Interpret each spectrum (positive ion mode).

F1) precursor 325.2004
99.044=100(C5H7O2+)  71.050=30(C4H7O+)  165.091=27(C10H13O2+)  125.096=24(C8H13O+)  95.086=23(C7H11+)  325.200=22(C18H29O5+ precursor)  123.081=22  107.086=20(C8H11+)  83.049=19(C5H7O+)  59.050=18(C3H7O+)
-> Composition C18H29O5+; not identified further. (p = 1.00). tR 3.0 min.

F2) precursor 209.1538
123.081=100  99.044=65(C5H7O2+)  151.112=55(C10H15O+)  71.049=43(C4H7O+)  133.101=42(C10H13+)  93.070=21(C7H9+)  107.086=19(C8H11+)  209.154=19(C13H21O2+ precursor)  153.091=19(C9H13O2+)  139.039=18
-> Composition C13H21O2+; not identified further. (p = 1.00). tR 3.0 min.

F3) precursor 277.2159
277.216=100(C18H29O2+ precursor)  93.070=58(C7H9+)  157.084=52  95.086=50(C7H11+)  107.086=48(C8H11+)  81.070=44(C6H9+)  135.117=43(C10H15+)  121.101=41(C9H13+)  149.133=31(C11H17+)  133.101=28(C10H13+)
-> Composition C18H29O2+; not identified further. (p = 1.00). tR 3.1 min.

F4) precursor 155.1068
109.101=100(C8H13+)  67.055=70(C5H7+)  95.086=13(C7H11+)  95.049=13(C6H7O+)  137.096=12(C9H13O+)  81.034=12(C5H5O+)  81.070=11(C6H9+)  110.105=10  69.070=6(C5H9+)  55.055=5(C4H7+)
-> Composition C9H15O2+; not identified further. (p = 1.00). tR 3.1 min.

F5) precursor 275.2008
275.200=100(C18H27O2+ precursor)  83.049=45(C5H7O+)  113.060=37(C6H9O2+)  119.086=36(C9H11+)  133.101=36(C10H13+)  105.070=34(C8H9+)  95.086=30(C7H11+)  81.070=30(C6H9+)  176.071=29  147.117=28(C11H15+)
-> Composition C18H27O2+; not identified further. (p = 1.00). tR 3.1 min.

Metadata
Source: Homo sapiens
Mass spectrometer: Q Exactive
Sample: material: arm skin swab; method: C18 reverse phase, positive ESI, Q Exactive; extract: ethanol-water (9:1); time: day 7
